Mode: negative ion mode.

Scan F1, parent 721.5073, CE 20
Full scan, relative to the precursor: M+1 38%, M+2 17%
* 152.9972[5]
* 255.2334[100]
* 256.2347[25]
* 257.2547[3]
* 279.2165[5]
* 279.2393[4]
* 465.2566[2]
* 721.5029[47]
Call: Level 3: PG 16:0_16:0 | C38H75O10P | [M-H]-. Observed at 4.0 min.
Peak formulas, by exact mass: 721.5029: precursor; 279.2165: C14H31O5-; 255.2334: C16H31O2-; 152.9972: C3H6O5P-

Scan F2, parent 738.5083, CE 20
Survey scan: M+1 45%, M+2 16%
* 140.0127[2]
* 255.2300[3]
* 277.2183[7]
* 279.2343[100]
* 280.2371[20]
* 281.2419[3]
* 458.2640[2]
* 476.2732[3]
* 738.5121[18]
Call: PE 18:2_18:2, C41H74NO8P, [M-H]-; phosphatidylethanolamine by its class-specific fragments. Double-bond positions are not determined. Observed at 4.0 min.
Peak formulas, by exact mass: 738.5121: precursor; 279.2343: C18H31O2-; 277.2183: C18H29O2-

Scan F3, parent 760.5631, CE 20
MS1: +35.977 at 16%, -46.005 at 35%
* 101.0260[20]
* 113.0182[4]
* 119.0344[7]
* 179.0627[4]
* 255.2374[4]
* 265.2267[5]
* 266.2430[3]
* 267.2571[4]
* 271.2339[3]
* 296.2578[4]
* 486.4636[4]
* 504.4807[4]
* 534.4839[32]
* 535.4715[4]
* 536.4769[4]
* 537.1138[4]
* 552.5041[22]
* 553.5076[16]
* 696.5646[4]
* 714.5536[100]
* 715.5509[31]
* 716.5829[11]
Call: Composition C41H78NO11-; not identified further. Class: Sphingolipids. Observed at 3.9 min.
Peak formulas, by exact mass: 714.5536: C40H76NO9- (loss of CH2O2); 552.5041: C34H66NO4-; 119.0344: C4H7O4-; 101.0260: C4H5O3-

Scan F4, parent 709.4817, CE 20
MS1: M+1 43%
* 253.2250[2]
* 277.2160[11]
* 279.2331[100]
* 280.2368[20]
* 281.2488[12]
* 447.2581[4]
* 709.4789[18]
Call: C40H71O8P, seen as [M-H]-: *OCC(COP(=O)(O)OC)O* with * = 2 chains, 36:4 in total. Observed at 3.9 min.
Peak formulas, by exact mass: 709.4789: precursor; 281.2488: C18H33O2-; 279.2331: C18H31O2-; 277.2160: C18H29O2-

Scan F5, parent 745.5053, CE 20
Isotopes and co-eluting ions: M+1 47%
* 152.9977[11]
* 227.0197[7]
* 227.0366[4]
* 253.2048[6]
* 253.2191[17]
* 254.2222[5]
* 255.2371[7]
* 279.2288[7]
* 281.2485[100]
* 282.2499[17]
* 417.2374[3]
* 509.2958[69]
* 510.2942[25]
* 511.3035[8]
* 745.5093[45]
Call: Level 3: PG 16:1_18:1 | C40H75O10P | [M-H]-. Chain lengths come from the fragments; sn-positions and double-bond positions are open. Observed at 3.9 min.
Peak formulas, by exact mass: 745.5093: precursor; 511.3035: C24H48O9P-; 281.2485: C18H33O2-; 253.2191: C16H29O2-; 227.0197: C9H7O7-; 152.9977: C3H6O5P-

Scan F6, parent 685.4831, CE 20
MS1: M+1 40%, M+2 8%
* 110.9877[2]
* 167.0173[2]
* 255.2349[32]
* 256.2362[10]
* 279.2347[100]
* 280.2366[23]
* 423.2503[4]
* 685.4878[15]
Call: Ion C38H70O8P-, likely [M-H]- of C38H71O8P; structure open. Class: Glycerophospholipids. Observed at 4.0 min.
Peak formulas, by exact mass: 685.4878: precursor; 423.2503: C20H40O7P-; 279.2347: C18H31O2-; 255.2349: C16H31O2-
Possible structures for C38H71O8P [M-H]- (probability): CCCCCC=CCC=CCCCCCCCC(=O)OCC(COP(=O)(O)OC)OC(=O)CCCCCCCCCCCCCCC (in silico), p=0.13; CCCCCCC=CCCCCCCCC(=O)OCC(COP(=O)(O)OC)OC(=O)CCCCCCCC=CCCCCCCCC, p=0.11; CCCCCCCC=CCCCCCCCC(=O)OCC(COP(=O)(O)OC)OC(=O)CCCCCCCC=CCCCCCCC, p=0.04; something else, p=0.72

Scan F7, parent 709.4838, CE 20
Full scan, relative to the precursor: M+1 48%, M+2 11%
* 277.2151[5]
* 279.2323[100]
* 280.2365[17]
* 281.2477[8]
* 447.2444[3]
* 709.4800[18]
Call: [M-H]- of *OCC(COP(=O)(O)OC)O* with * = 2 chains, 36:4 in total, C40H71O8P; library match, given at the level the spectrum supports. Observed at 3.9 min.
Peak formulas, by exact mass: 709.4800: precursor; 281.2477: C18H33O2-; 279.2323: C18H31O2-

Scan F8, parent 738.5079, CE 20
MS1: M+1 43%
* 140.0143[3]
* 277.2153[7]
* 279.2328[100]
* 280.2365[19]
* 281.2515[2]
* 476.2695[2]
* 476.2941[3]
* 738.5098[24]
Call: Ion C41H73NO8P-, likely [M-H]- of C41H74NO8P; structure open. Class: Glycerophospholipids. Observed at 4.0 min.
Peak formulas, by exact mass: 738.5098: precursor; 279.2328: C18H31O2-; 277.2153: C18H29O2-

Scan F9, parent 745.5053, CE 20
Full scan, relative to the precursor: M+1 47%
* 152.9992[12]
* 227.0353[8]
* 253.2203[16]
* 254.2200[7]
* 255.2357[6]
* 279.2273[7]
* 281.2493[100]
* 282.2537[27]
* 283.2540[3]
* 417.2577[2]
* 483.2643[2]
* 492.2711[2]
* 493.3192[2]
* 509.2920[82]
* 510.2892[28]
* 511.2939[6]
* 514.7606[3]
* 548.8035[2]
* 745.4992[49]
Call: Best ion formula, uncertain: C40H74O10P-. Observed at 3.9 min.
Peak formulas, by exact mass: 745.4992: precursor; 509.2920: C24H46O9P-; 281.2493: C18H33O2-; 255.2357: C16H31O2-; 253.2203: C16H29O2-

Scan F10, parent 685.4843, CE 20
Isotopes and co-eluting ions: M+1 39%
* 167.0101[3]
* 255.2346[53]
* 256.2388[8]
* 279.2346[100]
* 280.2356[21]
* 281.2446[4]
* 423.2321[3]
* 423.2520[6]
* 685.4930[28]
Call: Ion C38H70O8P-, likely [M-H]- of C38H71O8P; structure open. Class: Glycerophospholipids. Observed at 4.0 min.
Peak formulas, by exact mass: 423.2520: C20H40O7P-; 279.2346: C18H31O2-; 255.2346: C16H31O2-
Possible structures for C38H71O8P [M-H]- (probability): CCCCCC=CCC=CCCCCCCCC(=O)OCC(COP(=O)(O)OC)OC(=O)CCCCCCCCCCCCCCC (in silico), p=0.13; CCCCCCC=CCCCCCCCC(=O)OCC(COP(=O)(O)OC)OC(=O)CCCCCCCC=CCCCCCCCC, p=0.11; CCCCCCCC=CCCCCCCCC(=O)OCC(COP(=O)(O)OC)OC(=O)CCCCCCCC=CCCCCCCC, p=0.04; something else, p=0.72

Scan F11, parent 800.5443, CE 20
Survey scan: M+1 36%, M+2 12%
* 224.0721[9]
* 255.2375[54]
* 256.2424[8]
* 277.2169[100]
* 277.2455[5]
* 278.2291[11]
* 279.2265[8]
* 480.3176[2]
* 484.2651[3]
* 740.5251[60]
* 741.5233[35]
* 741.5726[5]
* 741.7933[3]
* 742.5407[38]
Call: Ion C43H79NO10P-, likely [M+HCOO]- of C42H78NO8P; structure open. Class: Glycerophospholipids. Observed at 4.0 min.
Peak formulas, by exact mass: 742.5407: C41H77NO8P- (loss of C2H2O2); 740.5251: C41H75NO8P- (loss of C2H4O2); 277.2169: C18H29O2-

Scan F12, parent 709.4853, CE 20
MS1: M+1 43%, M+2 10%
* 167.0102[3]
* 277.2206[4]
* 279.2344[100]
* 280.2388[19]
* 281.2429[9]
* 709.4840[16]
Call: C40H71O8P, seen as [M-H]-: *OCC(COP(=O)(O)OC)O* with * = 2 chains, 36:4 in total. Only the total of carbons and double bonds is known. Observed at 3.8 min.
Peak formulas, by exact mass: 709.4840: precursor; 279.2344: C18H31O2-; 167.0102: C4H8O5P-

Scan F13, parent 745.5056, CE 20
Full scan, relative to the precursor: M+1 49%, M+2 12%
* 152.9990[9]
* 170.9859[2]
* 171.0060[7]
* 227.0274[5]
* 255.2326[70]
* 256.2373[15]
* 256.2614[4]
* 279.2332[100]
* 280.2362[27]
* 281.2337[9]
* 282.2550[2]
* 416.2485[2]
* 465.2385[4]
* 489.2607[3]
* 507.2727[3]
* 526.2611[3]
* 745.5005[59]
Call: Ion C40H74O10P-, likely [M-H]- of C40H75O10P; structure open. Class: Glycerophospholipids. Observed at 3.9 min.
Peak formulas, by exact mass: 745.5005: precursor; 279.2332: C18H31O2-; 255.2326: C16H31O2-; 171.0060: C3H8O6P-

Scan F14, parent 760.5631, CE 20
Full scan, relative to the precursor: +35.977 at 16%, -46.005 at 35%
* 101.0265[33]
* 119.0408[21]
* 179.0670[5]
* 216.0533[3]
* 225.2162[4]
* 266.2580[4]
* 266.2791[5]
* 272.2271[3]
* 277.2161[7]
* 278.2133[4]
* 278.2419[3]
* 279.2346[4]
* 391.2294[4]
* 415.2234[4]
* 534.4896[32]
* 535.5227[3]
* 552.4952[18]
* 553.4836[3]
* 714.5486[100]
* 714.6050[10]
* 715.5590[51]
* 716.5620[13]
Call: Composition C41H78NO11-; not identified further. Observed at 3.9 min.
Peak formulas, by exact mass: 714.5486: C40H76NO9- (loss of CH2O2); 534.4896: C34H64NO3-; 391.2294: C26H31O3-; 277.2161: C18H29O2-

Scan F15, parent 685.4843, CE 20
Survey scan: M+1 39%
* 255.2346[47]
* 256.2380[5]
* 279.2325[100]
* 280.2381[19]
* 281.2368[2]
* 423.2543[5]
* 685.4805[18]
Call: Ion C38H70O8P-, likely [M-H]- of C38H71O8P; structure open. Class: Glycerophospholipids. Observed at 4.0 min.
Peak formulas, by exact mass: 685.4805: precursor; 423.2543: C20H40O7P-; 279.2325: C18H31O2-; 255.2346: C16H31O2-
Possible structures for C38H71O8P [M-H]- (probability): CCCCCC=CCC=CCCCCCCCC(=O)OCC(COP(=O)(O)OC)OC(=O)CCCCCCCCCCCCCCC (in silico), p=0.13; CCCCCCC=CCCCCCCCC(=O)OCC(COP(=O)(O)OC)OC(=O)CCCCCCCC=CCCCCCCCC, p=0.11; CCCCCCCC=CCCCCCCCC(=O)OCC(COP(=O)(O)OC)OC(=O)CCCCCCCC=CCCCCCCC, p=0.04; something else, p=0.72

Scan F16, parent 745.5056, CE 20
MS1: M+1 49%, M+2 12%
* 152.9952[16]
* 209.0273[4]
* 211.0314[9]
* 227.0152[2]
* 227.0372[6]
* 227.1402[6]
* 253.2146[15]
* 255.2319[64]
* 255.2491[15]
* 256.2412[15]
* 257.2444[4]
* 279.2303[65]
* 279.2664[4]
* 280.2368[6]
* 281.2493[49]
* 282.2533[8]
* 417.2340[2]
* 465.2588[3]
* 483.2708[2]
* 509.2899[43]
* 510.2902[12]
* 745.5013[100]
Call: [M-H]- of PG 16:0_18:2, C40H75O10P (rule-based lipid annotation). Chain lengths come from the fragments; sn-positions and double-bond positions are open. Observed at 3.9 min.
Peak formulas, by exact mass: 745.5013: precursor; 509.2899: C24H46O9P-; 465.2588: C22H42O8P-; 281.2493: C18H33O2-; 255.2319: C16H31O2-; 227.1402: C9H24O4P-; 227.0372: C13H7O4-; 152.9952: C3H6O5P-

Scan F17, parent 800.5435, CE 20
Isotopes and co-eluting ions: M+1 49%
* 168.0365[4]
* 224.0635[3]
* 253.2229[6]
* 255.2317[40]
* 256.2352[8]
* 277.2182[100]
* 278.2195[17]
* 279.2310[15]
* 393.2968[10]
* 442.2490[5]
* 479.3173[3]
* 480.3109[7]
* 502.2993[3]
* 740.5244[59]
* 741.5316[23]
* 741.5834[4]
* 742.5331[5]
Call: Fragments are those of a phosphatidylcholine. Mass fits PC 16:0_18:3, C42H78NO8P, as [M+HCOO]-. Chain lengths come from the fragments; sn-positions and double-bond positions are open. Observed at 3.9 min.
Peak formulas, by exact mass: 740.5244: C41H75NO8P- (loss of C2H4O2); 480.3109: C23H47NO7P-; 279.2310: C18H31O2-; 277.2182: C18H29O2-; 255.2317: C16H31O2-

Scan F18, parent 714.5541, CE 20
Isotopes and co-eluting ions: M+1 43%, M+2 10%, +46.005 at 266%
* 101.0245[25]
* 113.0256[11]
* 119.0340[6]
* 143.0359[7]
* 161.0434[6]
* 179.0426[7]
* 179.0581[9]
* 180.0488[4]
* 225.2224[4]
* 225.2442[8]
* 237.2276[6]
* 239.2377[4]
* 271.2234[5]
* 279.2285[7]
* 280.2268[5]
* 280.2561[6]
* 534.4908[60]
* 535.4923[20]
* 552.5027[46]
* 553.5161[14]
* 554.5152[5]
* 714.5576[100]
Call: Ion C40H76NO9-, likely [M-H]- of C40H77NO9; structure open. Observed at 3.9 min.
Peak formulas, by exact mass: 714.5576: precursor; 554.5152: C34H68NO4-; 553.5161: C35H69O4-; 552.5027: C34H66NO4-; 534.4908: C34H64NO3-; 280.2268: C17H30NO2-; 239.2377: C16H31O-; 225.2224: C15H29O-; 179.0581: C6H11O6-; 143.0359: C6H7O4-; 119.0340: C4H7O4-; 113.0256: C5H5O3-; 101.0245: C4H5O3-

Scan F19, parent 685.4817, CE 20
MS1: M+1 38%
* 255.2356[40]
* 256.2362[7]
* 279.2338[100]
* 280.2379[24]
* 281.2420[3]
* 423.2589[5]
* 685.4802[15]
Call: Ion C38H70O8P-, likely [M-H]- of C38H71O8P; structure open. Class: Glycerophospholipids. Observed at 4.0 min.
Peak formulas, by exact mass: 685.4802: precursor; 279.2338: C18H31O2-; 255.2356: C16H31O2-
Possible structures for C38H71O8P [M-H]- (probability): CCCCCC=CCC=CCCCCCCCC(=O)OCC(COP(=O)(O)OC)OC(=O)CCCCCCCCCCCCCCC (in silico), p=0.13; CCCCCCC=CCCCCCCCC(=O)OCC(COP(=O)(O)OC)OC(=O)CCCCCCCC=CCCCCCCCC, p=0.11; CCCCCCCC=CCCCCCCCC(=O)OCC(COP(=O)(O)OC)OC(=O)CCCCCCCC=CCCCCCCC, p=0.04; something else, p=0.72

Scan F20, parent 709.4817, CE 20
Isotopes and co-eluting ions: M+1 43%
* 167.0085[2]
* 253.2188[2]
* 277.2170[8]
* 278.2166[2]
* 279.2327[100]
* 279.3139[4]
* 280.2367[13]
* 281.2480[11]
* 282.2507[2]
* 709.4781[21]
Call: *OCC(COP(=O)(O)OC)O* with * = 2 chains, 36:4 in total, C40H71O8P, [M-H]- (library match). Sum composition; the individual chains are not resolved. Observed at 3.9 min.
Peak formulas, by exact mass: 709.4781: precursor; 281.2480: C18H33O2-; 279.2327: C18H31O2-; 277.2170: C18H29O2-; 253.2188: C16H29O2-

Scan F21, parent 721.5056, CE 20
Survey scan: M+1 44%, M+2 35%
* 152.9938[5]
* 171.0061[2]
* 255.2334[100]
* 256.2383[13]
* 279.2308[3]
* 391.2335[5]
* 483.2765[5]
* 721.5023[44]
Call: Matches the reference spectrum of PG 16:0_16:0: C38H75O10P, ion [M-H]-. The spectrum gives chain length, not branching or attachment site. Compound class: phosphatidylglycerol (or its isomer BMP). Observed at 4.0 min.
Peak formulas, by exact mass: 721.5023: precursor; 483.2765: C22H44O9P-; 255.2334: C16H31O2-; 171.0061: C3H8O6P-

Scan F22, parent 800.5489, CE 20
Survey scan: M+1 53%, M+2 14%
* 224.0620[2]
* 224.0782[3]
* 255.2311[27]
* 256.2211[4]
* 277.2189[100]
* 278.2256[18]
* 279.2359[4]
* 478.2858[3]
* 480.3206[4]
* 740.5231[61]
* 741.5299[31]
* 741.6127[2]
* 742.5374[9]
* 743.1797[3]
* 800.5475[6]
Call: Head-group and chain ions give phosphatidylcholine: PC 16:0_18:3, C42H78NO8P, [M+HCOO]-. Observed at 4.0 min.
Peak formulas, by exact mass: 800.5475: precursor; 742.5374: C41H77NO8P- (loss of C2H2O2); 740.5231: C41H75NO8P- (loss of C2H4O2); 277.2189: C18H29O2-; 255.2311: C16H31O2-

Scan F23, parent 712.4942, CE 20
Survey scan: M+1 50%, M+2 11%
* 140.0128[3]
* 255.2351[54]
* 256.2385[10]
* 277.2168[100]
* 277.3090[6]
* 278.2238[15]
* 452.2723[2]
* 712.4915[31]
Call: PE 16:0_18:3, C39H72NO8P, [M-H]-; phosphatidylethanolamine by its class-specific fragments. Observed at 4.0 min.
Peak formulas, by exact mass: 712.4915: precursor; 277.2168: C18H29O2-; 255.2351: C16H31O2-

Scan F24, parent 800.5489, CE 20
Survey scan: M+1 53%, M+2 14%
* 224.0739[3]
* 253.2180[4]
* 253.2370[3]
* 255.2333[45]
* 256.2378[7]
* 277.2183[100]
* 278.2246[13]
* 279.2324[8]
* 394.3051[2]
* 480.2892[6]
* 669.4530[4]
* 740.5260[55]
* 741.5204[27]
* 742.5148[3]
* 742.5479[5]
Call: Lipid: PC 16:0_18:3 (C42H78NO8P, [M+HCOO]-). Double-bond positions are not determined. Observed at 4.0 min.
Peak formulas, by exact mass: 740.5260: C41H75NO8P- (loss of C2H4O2); 669.4530: C37H66O8P-; 480.2892: C26H43NO5P-; 279.2324: C18H31O2-; 277.2183: C18H29O2-; 255.2333: C16H31O2-

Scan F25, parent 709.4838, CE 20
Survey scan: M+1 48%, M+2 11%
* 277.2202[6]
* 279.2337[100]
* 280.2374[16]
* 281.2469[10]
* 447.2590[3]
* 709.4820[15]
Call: [M-H]- of *OCC(COP(=O)(O)OC)O* with * = 2 chains, 36:4 in total, C40H71O8P; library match, given at the level the spectrum supports. Observed at 3.9 min.
Peak formulas, by exact mass: 709.4820: precursor; 281.2469: C18H33O2-; 279.2337: C18H31O2-; 277.2202: C18H29O2-

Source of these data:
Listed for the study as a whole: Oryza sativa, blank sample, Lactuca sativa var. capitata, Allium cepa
Acquired on: Waters Xevo G2 Q-Tof
Sample metadata: organism: Lactuca sativa var. capitata; growth med: soil (Bonsol II, promix and vermiculite); tissue: leaf, stem; cultivar: Early income
Dataset: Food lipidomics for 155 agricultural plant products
